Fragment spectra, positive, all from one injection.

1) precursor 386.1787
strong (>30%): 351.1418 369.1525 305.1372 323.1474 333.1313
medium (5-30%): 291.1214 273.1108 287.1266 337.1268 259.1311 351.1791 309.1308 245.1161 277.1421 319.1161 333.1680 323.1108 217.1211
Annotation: Ion C18H28NO8+, likely [M+NH4]+ of C18H24O8; structure open. Confidence 0.97. Retention time: 297 s.
Fragment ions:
  m/z 369.1525 C18H25O8+ (loss of NH3)
  m/z 351.1418 C18H23O7+ (loss of H2O + NH3)
  m/z 337.1268 C17H21O7+ (loss of CH7NO)
  m/z 333.1313 C18H21O6+ (loss of 2 H2O + NH3)
  m/z 323.1474 C17H23O6+ (loss of CH5NO2)
  m/z 323.1108 C16H19O7+ (loss of C2H9NO)
  m/z 319.1161 C17H19O6+ (loss of CH9NO2)
  m/z 309.1308 C16H21O6+ (loss of C2H7NO2)
  m/z 305.1372 C17H21O5+ (loss of CH7NO3)
  m/z 291.1214 C16H19O5+ (loss of C2H9NO3)
  m/z 287.1266 C17H19O4+ (loss of CH9NO4)
  m/z 277.1421 C16H21O4+
  m/z 273.1108 C16H17O4+
  m/z 259.1311 C16H19O3+
  m/z 245.1161 C15H17O3+
  m/z 217.1211 C14H17O2+

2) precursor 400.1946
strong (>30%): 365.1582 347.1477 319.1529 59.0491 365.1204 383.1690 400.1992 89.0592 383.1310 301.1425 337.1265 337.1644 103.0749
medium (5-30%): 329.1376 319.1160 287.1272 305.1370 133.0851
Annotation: Ion C19H30NO8+, likely [M+NH4]+ of C19H26O8; structure open. Confidence 0.94. Retention time: 297 s.
Fragment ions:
  m/z 383.1690 C19H27O8+ (loss of NH3)
  m/z 365.1582 C19H25O7+ (loss of H2O + NH3)
  m/z 347.1477 C19H23O6+ (loss of 2 H2O + NH3)
  m/z 337.1265 C17H21O7+ (loss of C2H9NO)
  m/z 319.1529 C18H23O5+ (loss of CH7NO3)
  m/z 319.1160 C17H19O6+ (loss of C2H11NO2)
  m/z 305.1370 C17H21O5+ (loss of C2H9NO3)
  m/z 301.1425 C18H21O4+ (loss of CH9NO4)
  m/z 287.1272 C17H19O4+
  m/z 133.0851 C6H13O3+
  m/z 103.0749 C5H11O2+
  m/z 89.0592 C4H9O2+
  m/z 59.0491 C3H7O+

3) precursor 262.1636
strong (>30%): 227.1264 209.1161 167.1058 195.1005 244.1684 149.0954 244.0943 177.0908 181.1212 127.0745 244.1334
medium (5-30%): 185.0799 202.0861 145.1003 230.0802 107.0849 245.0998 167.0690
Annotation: Ion C12H24NO5+, likely [M+NH4]+ of C12H20O5; structure open. Confidence 0.92. Retention time: 297 s.
Fragment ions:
  m/z 227.1264 C12H19O4+ (loss of H2O + NH3)
  m/z 209.1161 C12H17O3+ (loss of 2 H2O + NH3)
  m/z 195.1005 C11H15O3+ (loss of CH9NO2)
  m/z 185.0799 C9H13O4+ (loss of C3H11NO)
  m/z 181.1212 C11H17O2+ (loss of CH7NO3)
  m/z 177.0908 C11H13O2+ (loss of CH11NO3)
  m/z 167.1058 C10H15O2+ (loss of C2H9NO3)
  m/z 167.0690 C9H11O3+ (loss of C3H13NO2)
  m/z 149.0954 C10H13O+
  m/z 145.1003 C11H13+
  m/z 127.0745 C7H11O2+
  m/z 107.0849 C8H11+

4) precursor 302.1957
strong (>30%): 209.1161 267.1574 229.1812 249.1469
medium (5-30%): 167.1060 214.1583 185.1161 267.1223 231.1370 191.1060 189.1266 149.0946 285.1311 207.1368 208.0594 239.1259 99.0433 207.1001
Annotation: Ion C15H28NO5+, likely [M+NH4]+ of C15H24O5; structure open. Confidence 0.92. Retention time: 298 s.
Fragment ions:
  m/z 267.1574 C15H23O4+ (loss of H2O + NH3)
  m/z 249.1469 C15H21O3+ (loss of 2 H2O + NH3)
  m/z 239.1259 C13H19O4+ (loss of C2H9NO)
  m/z 231.1370 C15H19O2+ (loss of H9NO3)
  m/z 209.1161 C12H17O3+ (loss of C3H11NO2)
  m/z 207.1368 C13H19O2+ (loss of C2H9NO3)
  m/z 207.1001 C12H15O3+ (loss of C3H13NO2)
  m/z 191.1060 C12H15O2+
  m/z 189.1266 C13H17O+
  m/z 185.1161 C10H17O3+
  m/z 167.1060 C10H15O2+
  m/z 149.0946 C10H13O+
  m/z 99.0433 C5H7O2+

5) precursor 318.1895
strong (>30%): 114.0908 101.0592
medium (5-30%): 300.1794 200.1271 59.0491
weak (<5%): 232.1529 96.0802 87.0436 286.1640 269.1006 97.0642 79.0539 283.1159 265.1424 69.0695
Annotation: Ion C15H28NO6+, likely [M+H]+ of C15H27NO6; structure open. Class: Fatty Acyls. Confidence 0.99. Retention time: 299 s.
Fragment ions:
  m/z 300.1794 C15H26NO5+ (loss of H2O)
  m/z 232.1529 C11H22NO4+ (loss of C4H6O2)
  m/z 200.1271 C10H18NO3+
  m/z 114.0908 C6H12NO+
  m/z 101.0592 C5H9O2+
  m/z 96.0802 C6H10N+
  m/z 59.0491 C3H7O+

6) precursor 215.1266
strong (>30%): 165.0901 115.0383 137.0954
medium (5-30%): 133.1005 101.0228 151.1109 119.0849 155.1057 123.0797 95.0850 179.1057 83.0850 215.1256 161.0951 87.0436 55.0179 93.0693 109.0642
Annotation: The ion is C11H19O4+. Confidence 1.00. Retention time: 300 s.
Fragment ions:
  m/z 215.1256 C11H19O4+ precursor
  m/z 179.1057 C11H15O2+ (loss of 2 H2O)
  m/z 165.0901 C10H13O2+ (loss of CH6O2)
  m/z 161.0951 C11H13O+ (loss of 3 H2O)
  m/z 155.1057 C9H15O2+ (loss of C2H4O2)
  m/z 151.1109 C10H15O+ (loss of CH2O2 + H2O)
  m/z 137.0954 C9H13O+ (loss of C2H6O3)
  m/z 133.1005 C10H13+ (loss of CH6O4)
  m/z 123.0797 C8H11O+ (loss of C3H8O3)
  m/z 119.0849 C9H11+ (loss of C2H8O4)
  m/z 115.0383 C5H7O3+
  m/z 109.0642 C7H9O+
  m/z 101.0228 C4H5O3+
  m/z 95.0850 C7H11+
  m/z 93.0693 C7H9+
  m/z 87.0436 C4H7O2+
  m/z 83.0850 C6H11+
  m/z 55.0179 C3H3O+

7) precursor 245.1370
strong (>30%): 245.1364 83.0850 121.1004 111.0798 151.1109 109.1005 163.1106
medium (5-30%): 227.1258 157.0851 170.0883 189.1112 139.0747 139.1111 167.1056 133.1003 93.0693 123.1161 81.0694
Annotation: Ion C12H21O5+, likely [M+H]+ of C12H20O5; structure open. Confidence 0.86. Retention time: 301 s.
Fragment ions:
  m/z 245.1364 C12H21O5+ precursor
  m/z 227.1258 C12H19O4+ (loss of H2O)
  m/z 189.1112 C9H17O4+ (loss of C3H4O)
  m/z 167.1056 C10H15O2+ (loss of C2H6O3)
  m/z 163.1106 C11H15O+ (loss of CH6O4)
  m/z 157.0851 C8H13O3+ (loss of C4H8O2)
  m/z 151.1109 C10H15O+ (loss of C2H6O4)
  m/z 139.1111 C9H15O+
  m/z 139.0747 C8H11O2+
  m/z 133.1003 C10H13+
  m/z 123.1161 C9H15+
  m/z 121.1004 C9H13+
  m/z 111.0798 C7H11O+
  m/z 109.1005 C8H13+
  m/z 93.0693 C7H9+
  m/z 83.0850 C6H11+
  m/z 81.0694 C6H9+

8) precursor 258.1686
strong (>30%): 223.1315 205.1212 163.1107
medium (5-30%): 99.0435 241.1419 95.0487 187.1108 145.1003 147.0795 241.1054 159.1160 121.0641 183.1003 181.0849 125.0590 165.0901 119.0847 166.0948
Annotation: The ion is C13H24NO4+. Confidence 1.00. Retention time: 301 s.
Fragment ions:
  m/z 241.1419 C13H21O4+ (loss of NH3)
  m/z 223.1315 C13H19O3+ (loss of H2O + NH3)
  m/z 205.1212 C13H17O2+ (loss of 2 H2O + NH3)
  m/z 187.1108 C13H15O+ (loss of H9NO3)
  m/z 183.1003 C10H15O3+ (loss of C3H9NO)
  m/z 181.0849 C10H13O3+ (loss of C3H11NO)
  m/z 165.0901 C10H13O2+ (loss of C3H11NO2)
  m/z 163.1107 C11H15O+ (loss of C2H9NO3)
  m/z 159.1160 C12H15+ (loss of CH9NO4)
  m/z 147.0795 C10H11O+
  m/z 145.1003 C11H13+
  m/z 125.0590 C7H9O2+
  m/z 121.0641 C8H9O+
  m/z 119.0847 C9H11+
  m/z 99.0435 C5H7O2+
  m/z 95.0487 C6H7O+

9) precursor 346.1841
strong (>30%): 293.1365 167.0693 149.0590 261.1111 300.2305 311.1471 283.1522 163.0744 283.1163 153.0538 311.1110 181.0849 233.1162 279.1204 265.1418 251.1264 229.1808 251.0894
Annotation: Ion C16H28NO7+, likely [M+NH4]+ of C16H24O7; structure open. Confidence 0.98. Retention time: 302 s.
Fragment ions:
  m/z 311.1471 C16H23O6+ (loss of H2O + NH3)
  m/z 293.1365 C16H21O5+ (loss of 2 H2O + NH3)
  m/z 283.1522 C15H23O5+ (loss of CH5NO2)
  m/z 283.1163 C14H19O6+ (loss of C2H9NO)
  m/z 279.1204 C15H19O5+ (loss of CH9NO2)
  m/z 265.1418 C15H21O4+ (loss of CH7NO3)
  m/z 261.1111 C15H17O4+ (loss of CH11NO3)
  m/z 251.1264 C14H19O4+ (loss of C2H9NO3)
  m/z 251.0894 C13H15O5+ (loss of C3H13NO2)
  m/z 233.1162 C14H17O3+
  m/z 181.0849 C10H13O3+
  m/z 167.0693 C9H11O3+
  m/z 163.0744 C10H11O2+
  m/z 153.0538 C8H9O3+
  m/z 149.0590 C9H9O2+

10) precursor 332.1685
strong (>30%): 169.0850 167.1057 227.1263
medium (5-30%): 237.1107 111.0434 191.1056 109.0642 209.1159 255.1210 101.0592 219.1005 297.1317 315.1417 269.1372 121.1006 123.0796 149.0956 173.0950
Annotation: Ion C15H26NO7+, likely [M+NH4]+ of C15H22O7; structure open. Confidence 0.99. Retention time: 303 s.
Fragment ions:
  m/z 315.1417 C15H23O7+ (loss of NH3)
  m/z 297.1317 C15H21O6+ (loss of H2O + NH3)
  m/z 269.1372 C14H21O5+ (loss of CH5NO2)
  m/z 255.1210 C13H19O5+ (loss of C2H7NO2)
  m/z 237.1107 C13H17O4+ (loss of C2H9NO3)
  m/z 227.1263 C12H19O4+
  m/z 219.1005 C13H15O3+
  m/z 209.1159 C12H17O3+
  m/z 191.1056 C12H15O2+
  m/z 173.0950 C12H13O+
  m/z 169.0850 C9H13O3+
  m/z 167.1057 C10H15O2+
  m/z 149.0956 C10H13O+
  m/z 123.0796 C8H11O+
  m/z 121.1006 C9H13+
  m/z 111.0434 C6H7O2+
  m/z 109.0642 C7H9O+
  m/z 101.0592 C5H9O2+

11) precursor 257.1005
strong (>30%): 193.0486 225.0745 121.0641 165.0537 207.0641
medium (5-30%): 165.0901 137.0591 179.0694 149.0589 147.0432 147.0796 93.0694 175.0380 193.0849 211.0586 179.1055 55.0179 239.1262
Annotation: Ion C12H17O6+, likely [M+H]+ of C12H16O6; structure open. Confidence 0.98. Retention time: 304 s.
Fragment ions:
  m/z 225.0745 C11H13O5+ (loss of CH4O)
  m/z 211.0586 C10H11O5+ (loss of C2H6O)
  m/z 207.0641 C11H11O4+ (loss of CH6O2)
  m/z 193.0849 C11H13O3+ (loss of CH2O2 + H2O)
  m/z 193.0486 C10H9O4+ (loss of C2H8O2)
  m/z 179.1055 C11H15O2+ (loss of CH2O4)
  m/z 179.0694 C10H11O3+ (loss of C2H6O3)
  m/z 175.0380 C10H7O3+ (loss of C2H10O3)
  m/z 165.0901 C10H13O2+ (loss of C2H4O4)
  m/z 165.0537 C9H9O3+ (loss of C3H8O3)
  m/z 149.0589 C9H9O2+
  m/z 147.0796 C10H11O+
  m/z 147.0432 C9H7O2+
  m/z 137.0591 C8H9O2+
  m/z 121.0641 C8H9O+
  m/z 93.0694 C7H9+
  m/z 55.0179 C3H3O+

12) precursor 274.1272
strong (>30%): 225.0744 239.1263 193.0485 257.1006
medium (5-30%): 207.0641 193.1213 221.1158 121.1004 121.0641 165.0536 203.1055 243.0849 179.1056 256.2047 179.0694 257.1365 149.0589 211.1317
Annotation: Ion C12H20NO6+, likely [M+NH4]+ of C12H16O6; structure open. Confidence 0.98. Retention time: 304 s.
Fragment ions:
  m/z 257.1006 C12H17O6+ (loss of NH3)
  m/z 243.0849 C11H15O6+ (loss of CH5N)
  m/z 225.0744 C11H13O5+ (loss of CH7NO)
  m/z 207.0641 C11H11O4+ (loss of CH9NO2)
  m/z 193.0485 C10H9O4+ (loss of C2H11NO2)
  m/z 179.1056 C11H15O2+ (loss of CH5NO4)
  m/z 179.0694 C10H11O3+ (loss of C2H9NO3)
  m/z 165.0536 C9H9O3+
  m/z 149.0589 C9H9O2+
  m/z 121.1004 C9H13+
  m/z 121.0641 C8H9O+

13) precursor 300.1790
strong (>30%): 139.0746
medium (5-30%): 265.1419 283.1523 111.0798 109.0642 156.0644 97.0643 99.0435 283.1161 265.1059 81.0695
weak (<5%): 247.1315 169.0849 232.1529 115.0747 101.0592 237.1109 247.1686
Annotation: Ion C15H26NO5+, likely [M+NH4]+ of C15H22O5; structure open. Confidence 0.97. Retention time: 305 s.
Fragment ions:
  m/z 283.1523 C15H23O5+ (loss of NH3)
  m/z 265.1419 C15H21O4+ (loss of H2O + NH3)
  m/z 247.1315 C15H19O3+ (loss of 2 H2O + NH3)
  m/z 232.1529 C11H22NO4+ (loss of C4H4O)
  m/z 169.0849 C9H13O3+
  m/z 156.0644 C7H10NO3+
  m/z 139.0746 C8H11O2+
  m/z 111.0798 C7H11O+
  m/z 109.0642 C7H9O+
  m/z 99.0435 C5H7O2+
  m/z 97.0643 C6H9O+
  m/z 81.0695 C6H9+

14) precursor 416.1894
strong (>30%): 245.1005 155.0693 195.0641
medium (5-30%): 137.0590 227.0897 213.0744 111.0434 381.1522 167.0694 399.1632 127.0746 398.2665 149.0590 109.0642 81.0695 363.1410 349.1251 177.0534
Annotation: Ion C19H30NO9+, likely [M+NH4]+ of C19H26O9; structure open. Confidence 0.99. Retention time: 305 s.
Fragment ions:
  m/z 399.1632 C19H27O9+ (loss of NH3)
  m/z 381.1522 C19H25O8+ (loss of H2O + NH3)
  m/z 363.1410 C19H23O7+ (loss of 2 H2O + NH3)
  m/z 245.1005 C11H17O6+
  m/z 227.0897 C11H15O5+
  m/z 213.0744 C10H13O5+
  m/z 195.0641 C10H11O4+
  m/z 177.0534 C10H9O3+
  m/z 167.0694 C9H11O3+
  m/z 155.0693 C8H11O3+
  m/z 149.0590 C9H9O2+
  m/z 137.0590 C8H9O2+
  m/z 127.0746 C7H11O2+
  m/z 111.0434 C6H7O2+
  m/z 109.0642 C7H9O+
  m/z 81.0695 C6H9+

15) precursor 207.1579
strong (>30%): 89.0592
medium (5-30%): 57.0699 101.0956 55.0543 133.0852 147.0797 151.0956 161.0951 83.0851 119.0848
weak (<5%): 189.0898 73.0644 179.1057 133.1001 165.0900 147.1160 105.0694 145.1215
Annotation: The ion is C10H23O4+. Class: Organooxygen compounds. Confidence 1.00. Retention time: 306 s.
Fragment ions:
  m/z 151.0956 C6H15O4+ (loss of C4H8)
  m/z 133.0852 C6H13O3+ (loss of C4H10O)
  m/z 119.0848 C9H11+ (loss of CH12O4)
  m/z 101.0956 C6H13O+
  m/z 89.0592 C4H9O2+
  m/z 83.0851 C6H11+
  m/z 57.0699 C4H9+
  m/z 55.0543 C4H7+

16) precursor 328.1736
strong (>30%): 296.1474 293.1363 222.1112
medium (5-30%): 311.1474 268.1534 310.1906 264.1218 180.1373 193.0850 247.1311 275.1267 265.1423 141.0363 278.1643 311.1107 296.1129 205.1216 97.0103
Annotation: The ion is C16H26NO6+. Confidence 0.90. Retention time: 306 s.
Fragment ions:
  m/z 311.1474 C16H23O6+ (loss of NH3)
  m/z 296.1474 C15H22NO5+ (loss of CH4O)
  m/z 293.1363 C16H21O5+ (loss of H2O + NH3)
  m/z 275.1267 C16H19O4+ (loss of 2 H2O + NH3)
  m/z 268.1534 C14H22NO4+ (loss of C2H4O2)
  m/z 265.1423 C15H21O4+ (loss of CH5NO2)
  m/z 264.1218 C14H18NO4+ (loss of C2H8O2)
  m/z 247.1311 C15H19O3+ (loss of CH7NO3)
  m/z 222.1112 C12H16NO3+
  m/z 205.1216 C13H17O2+
  m/z 193.0850 C11H13O3+
  m/z 180.1373 C11H18NO+

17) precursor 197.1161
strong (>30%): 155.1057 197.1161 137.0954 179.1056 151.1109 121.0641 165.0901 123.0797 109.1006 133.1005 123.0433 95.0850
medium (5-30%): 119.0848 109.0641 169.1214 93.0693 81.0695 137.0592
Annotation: The ion is C11H17O3+. Confidence 1.00. Retention time: 306 s.
Fragment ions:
  m/z 197.1161 C11H17O3+ precursor
  m/z 179.1056 C11H15O2+ (loss of H2O)
  m/z 169.1214 C10H17O2+ (loss of CO)
  m/z 165.0901 C10H13O2+ (loss of CH4O)
  m/z 155.1057 C9H15O2+ (loss of C2H2O)
  m/z 151.1109 C10H15O+ (loss of CH2O2)
  m/z 137.0954 C9H13O+ (loss of C2H4O2)
  m/z 137.0592 C8H9O2+ (loss of C3H8O)
  m/z 133.1005 C10H13+ (loss of CH2O2 + H2O)
  m/z 123.0797 C8H11O+ (loss of C3H6O2)
  m/z 123.0433 C7H7O2+ (loss of C4H10O)
  m/z 121.0641 C8H9O+ (loss of C3H8O2)
  m/z 119.0848 C9H11+ (loss of C2H6O3)
  m/z 109.1006 C8H13+ (loss of C3H4O3)
  m/z 109.0641 C7H9O+ (loss of C4H8O2)
  m/z 95.0850 C7H11+
  m/z 93.0693 C7H9+
  m/z 81.0695 C6H9+

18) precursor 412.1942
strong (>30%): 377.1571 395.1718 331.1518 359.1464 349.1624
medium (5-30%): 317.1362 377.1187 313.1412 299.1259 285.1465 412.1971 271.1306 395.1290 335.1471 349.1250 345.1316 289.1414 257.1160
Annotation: Ion C20H30NO8+, likely [M+NH4]+ of C20H26O8; structure open. Confidence 0.96. Retention time: 307 s.
Fragment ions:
  m/z 412.1971 C20H30NO8+ precursor
  m/z 377.1571 C20H25O7+ (loss of H2O + NH3)
  m/z 359.1464 C20H23O6+ (loss of 2 H2O + NH3)
  m/z 349.1624 C19H25O6+ (loss of CH5NO2)
  m/z 345.1316 C19H21O6+ (loss of CH9NO2)
  m/z 335.1471 C18H23O6+ (loss of C2H7NO2)
  m/z 331.1518 C19H23O5+ (loss of CH7NO3)
  m/z 317.1362 C18H21O5+ (loss of C2H9NO3)
  m/z 313.1412 C19H21O4+ (loss of CH9NO4)
  m/z 299.1259 C18H19O4+
  m/z 289.1414 C17H21O4+
  m/z 285.1465 C18H21O3+
  m/z 271.1306 C17H19O3+

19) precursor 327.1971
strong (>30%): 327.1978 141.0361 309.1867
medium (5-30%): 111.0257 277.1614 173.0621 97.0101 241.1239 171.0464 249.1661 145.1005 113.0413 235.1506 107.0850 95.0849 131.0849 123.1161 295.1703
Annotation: The ion is C18H31O3S+. Confidence 0.97. Retention time: 307 s.
Fragment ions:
  m/z 327.1978 C18H31O3S+ precursor
  m/z 309.1867 C18H29O2S+ (loss of H2O)
  m/z 295.1703 C17H27O2S+ (loss of CH4O)
  m/z 277.1614 C17H25OS+ (loss of CH6O2)
  m/z 249.1661 C16H25S+ (loss of C2H6O3)
  m/z 241.1239 C13H21O2S+ (loss of C5H10O)
  m/z 235.1506 C15H23S+ (loss of C3H8O3)
  m/z 173.0621 C8H13O2S+
  m/z 171.0464 C8H11O2S+
  m/z 145.1005 C11H13+
  m/z 141.0361 C7H9OS+
  m/z 131.0849 C10H11+
  m/z 123.1161 C9H15+
  m/z 113.0413 C6H9S+
  m/z 111.0257 C6H7S+
  m/z 107.0850 C8H11+
  m/z 97.0101 C5H5S+
  m/z 95.0849 C7H11+

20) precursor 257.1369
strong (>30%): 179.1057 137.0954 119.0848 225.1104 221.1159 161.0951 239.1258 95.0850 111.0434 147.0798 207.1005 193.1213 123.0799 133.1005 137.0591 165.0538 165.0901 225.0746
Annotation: The ion is C13H21O5+. Confidence 1.00. Retention time: 307 s.
Fragment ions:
  m/z 239.1258 C13H19O4+ (loss of H2O)
  m/z 225.1104 C12H17O4+ (loss of CH4O)
  m/z 221.1159 C13H17O3+ (loss of 2 H2O)
  m/z 207.1005 C12H15O3+ (loss of CH6O2)
  m/z 193.1213 C12H17O2+ (loss of CH2O2 + H2O)
  m/z 179.1057 C11H15O2+ (loss of C2H6O3)
  m/z 165.0901 C10H13O2+ (loss of C3H8O3)
  m/z 161.0951 C11H13O+ (loss of C2H8O4)
  m/z 147.0798 C10H11O+
  m/z 137.0954 C9H13O+
  m/z 137.0591 C8H9O2+
  m/z 133.1005 C10H13+
  m/z 123.0799 C8H11O+
  m/z 119.0848 C9H11+
  m/z 111.0434 C6H7O2+
  m/z 95.0850 C7H11+

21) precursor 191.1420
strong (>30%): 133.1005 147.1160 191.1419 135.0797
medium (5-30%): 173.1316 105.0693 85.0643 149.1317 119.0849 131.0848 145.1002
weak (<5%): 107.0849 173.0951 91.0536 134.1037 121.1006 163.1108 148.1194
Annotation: The ion is C13H19O+. Confidence 1.00. Retention time: 308 s.
Fragment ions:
  m/z 191.1419 C13H19O+ precursor
  m/z 173.1316 C13H17+ (loss of H2O)
  m/z 149.1317 C11H17+ (loss of C2H2O)
  m/z 147.1160 C11H15+ (loss of C2H4O)
  m/z 145.1002 C11H13+ (loss of C2H6O)
  m/z 135.0797 C9H11O+ (loss of C4H8)
  m/z 133.1005 C10H13+ (loss of C3H6O)
  m/z 131.0848 C10H11+ (loss of C3H8O)
  m/z 119.0849 C9H11+ (loss of C4H8O)
  m/z 107.0849 C8H11+ (loss of C5H8O)
  m/z 105.0693 C8H9+ (loss of C5H10O)
  m/z 85.0643 C5H9O+

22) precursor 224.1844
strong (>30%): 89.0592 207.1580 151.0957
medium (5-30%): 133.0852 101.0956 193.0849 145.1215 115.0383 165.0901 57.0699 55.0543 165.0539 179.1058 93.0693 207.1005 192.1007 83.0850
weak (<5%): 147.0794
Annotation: [M+NH4]+ of C10H22O4: Triethylene glycol monobutyl ether, CCCCOCCOCCOCCO. Class: Organooxygen compounds. Confidence 0.90. Retention time: 308 s.
Chance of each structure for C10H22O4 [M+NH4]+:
  0.90 Triethylene glycol monobutyl ether, CCCCOCCOCCOCCO
  0.10 other
Fragment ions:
  m/z 207.1580 C10H23O4+ (loss of NH3)
  m/z 151.0957 C6H15O4+ (loss of C4H11N)
  m/z 145.1215 C8H17O2+ (loss of C2H9NO2)
  m/z 101.0956 C6H13O+
  m/z 93.0693 C7H9+
  m/z 89.0592 C4H9O2+
  m/z 83.0850 C6H11+
  m/z 57.0699 C4H9+
  m/z 55.0543 C4H7+

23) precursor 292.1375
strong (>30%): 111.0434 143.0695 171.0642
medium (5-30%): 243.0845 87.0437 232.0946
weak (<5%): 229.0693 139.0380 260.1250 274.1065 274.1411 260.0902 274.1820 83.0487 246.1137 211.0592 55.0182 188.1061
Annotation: Ion C12H22NO7+, likely [M+NH4]+ of C12H18O7; structure open. Confidence 0.97. Retention time: 308 s.
Fragment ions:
  m/z 243.0845 C11H15O6+ (loss of CH7NO)
  m/z 229.0693 C10H13O6+ (loss of C2H9NO)
  m/z 171.0642 C8H11O4+
  m/z 143.0695 C7H11O3+
  m/z 111.0434 C6H7O2+
  m/z 87.0437 C4H7O2+

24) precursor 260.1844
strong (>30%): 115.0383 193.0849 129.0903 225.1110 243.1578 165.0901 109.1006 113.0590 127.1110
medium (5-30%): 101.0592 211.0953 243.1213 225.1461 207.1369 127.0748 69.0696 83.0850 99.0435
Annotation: Ion C13H26NO4+, likely [M+NH4]+ of C13H22O4; structure open. Confidence 0.90. Retention time: 309 s.
Fragment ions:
  m/z 243.1578 C13H23O4+ (loss of NH3)
  m/z 207.1369 C13H19O2+ (loss of 2 H2O + NH3)
  m/z 165.0901 C10H13O2+ (loss of C3H13NO2)
  m/z 129.0903 C7H13O2+
  m/z 127.1110 C8H15O+
  m/z 127.0748 C7H11O2+
  m/z 115.0383 C5H7O3+
  m/z 113.0590 C6H9O2+
  m/z 109.1006 C8H13+
  m/z 101.0592 C5H9O2+
  m/z 99.0435 C5H7O2+
  m/z 83.0850 C6H11+
  m/z 69.0696 C5H9+

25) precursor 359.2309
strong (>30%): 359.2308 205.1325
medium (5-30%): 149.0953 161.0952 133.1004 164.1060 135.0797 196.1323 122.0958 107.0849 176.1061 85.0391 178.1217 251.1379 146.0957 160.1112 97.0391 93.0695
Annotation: The ion is C21H31N2O3+. Confidence 0.93. Retention time: 309 s.
Fragment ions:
  m/z 359.2308 C21H31N2O3+ precursor
  m/z 251.1379 C13H19N2O3+
  m/z 205.1325 C12H17N2O+
  m/z 196.1323 C11H18NO2+
  m/z 178.1217 C11H16NO+
  m/z 176.1061 C11H14NO+
  m/z 164.1060 C10H14NO+
  m/z 161.0952 C11H13O+
  m/z 160.1112 C11H14N+
  m/z 149.0953 C10H13O+
  m/z 146.0957 C10H12N+
  m/z 135.0797 C9H11O+
  m/z 133.1004 C10H13+
  m/z 122.0958 C8H12N+
  m/z 107.0849 C8H11+
  m/z 97.0391 C4H5N2O+
  m/z 93.0695 C7H9+
  m/z 85.0391 C3H5N2O+

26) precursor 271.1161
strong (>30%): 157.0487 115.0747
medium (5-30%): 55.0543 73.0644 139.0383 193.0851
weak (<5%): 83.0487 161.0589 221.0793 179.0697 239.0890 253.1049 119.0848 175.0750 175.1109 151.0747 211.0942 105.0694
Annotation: Ion C13H19O6+, likely [M+H]+ of C13H18O6; structure open. Confidence 0.88. Retention time: 310 s.
Fragment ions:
  m/z 193.0851 C11H13O3+ (loss of C2H6O3)
  m/z 157.0487 C7H9O4+
  m/z 139.0383 C7H7O3+
  m/z 115.0747 C6H11O2+
  m/z 83.0487 C5H7O+
  m/z 73.0644 C4H9O+
  m/z 55.0543 C4H7+

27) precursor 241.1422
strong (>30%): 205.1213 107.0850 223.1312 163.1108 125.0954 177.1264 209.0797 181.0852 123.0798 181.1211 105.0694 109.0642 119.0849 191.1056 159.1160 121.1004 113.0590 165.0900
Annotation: Ion C13H21O4+, likely [M+H]+ of C13H20O4; structure open. Confidence 0.84. Retention time: 310 s.
Fragment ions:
  m/z 223.1312 C13H19O3+ (loss of H2O)
  m/z 205.1213 C13H17O2+ (loss of 2 H2O)
  m/z 191.1056 C12H15O2+ (loss of CH6O2)
  m/z 181.1211 C11H17O2+ (loss of C2H4O2)
  m/z 181.0852 C10H13O3+ (loss of C3H8O)
  m/z 177.1264 C12H17O+ (loss of CH2O2 + H2O)
  m/z 165.0900 C10H13O2+ (loss of C3H8O2)
  m/z 163.1108 C11H15O+ (loss of C2H6O3)
  m/z 159.1160 C12H15+ (loss of CH6O4)
  m/z 125.0954 C8H13O+
  m/z 123.0798 C8H11O+
  m/z 121.1004 C9H13+
  m/z 119.0849 C9H11+
  m/z 113.0590 C6H9O2+
  m/z 109.0642 C7H9O+
  m/z 107.0850 C8H11+
  m/z 105.0694 C8H9+

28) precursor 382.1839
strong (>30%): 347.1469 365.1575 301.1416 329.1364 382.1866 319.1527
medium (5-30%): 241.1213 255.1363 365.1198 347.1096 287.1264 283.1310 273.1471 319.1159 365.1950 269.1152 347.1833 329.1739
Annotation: The ion is C19H28NO7+. Confidence 1.00. Retention time: 313 s.
Fragment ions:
  m/z 382.1866 C19H28NO7+ precursor
  m/z 365.1575 C19H25O7+ (loss of NH3)
  m/z 347.1469 C19H23O6+ (loss of H2O + NH3)
  m/z 329.1364 C19H21O5+ (loss of 2 H2O + NH3)
  m/z 319.1527 C18H23O5+ (loss of CH5NO2)
  m/z 319.1159 C17H19O6+ (loss of C2H9NO)
  m/z 301.1416 C18H21O4+ (loss of CH7NO3)
  m/z 287.1264 C17H19O4+ (loss of C2H9NO3)
  m/z 283.1310 C18H19O3+ (loss of CH9NO4)
  m/z 273.1471 C17H21O3+
  m/z 269.1152 C17H17O3+
  m/z 255.1363 C17H19O2+
  m/z 241.1213 C16H17O2+

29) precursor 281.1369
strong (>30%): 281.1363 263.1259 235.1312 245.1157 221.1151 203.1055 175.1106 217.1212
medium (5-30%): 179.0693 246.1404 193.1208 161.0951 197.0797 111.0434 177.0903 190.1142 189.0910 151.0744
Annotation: The ion is C15H21O5+. Confidence 1.00. Retention time: 313 s.
Fragment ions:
  m/z 281.1363 C15H21O5+ precursor
  m/z 263.1259 C15H19O4+ (loss of H2O)
  m/z 245.1157 C15H17O3+ (loss of 2 H2O)
  m/z 235.1312 C14H19O3+ (loss of CH2O2)
  m/z 221.1151 C13H17O3+ (loss of C2H4O2)
  m/z 217.1212 C14H17O2+ (loss of CH2O2 + H2O)
  m/z 203.1055 C13H15O2+ (loss of C2H6O3)
  m/z 197.0797 C10H13O4+ (loss of C5H8O)
  m/z 193.1208 C12H17O2+ (loss of C3H4O3)
  m/z 189.0910 C12H13O2+ (loss of C3H8O3)
  m/z 179.0693 C10H11O3+
  m/z 177.0903 C11H13O2+
  m/z 175.1106 C12H15O+
  m/z 161.0951 C11H13O+
  m/z 151.0744 C9H11O2+
  m/z 111.0434 C6H7O2+

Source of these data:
Source given for the study: environmental samples
Material: algae extract 45% in marine DOM
Extract: PPL solid-phase extraction
Method: laboratory 30
Dataset: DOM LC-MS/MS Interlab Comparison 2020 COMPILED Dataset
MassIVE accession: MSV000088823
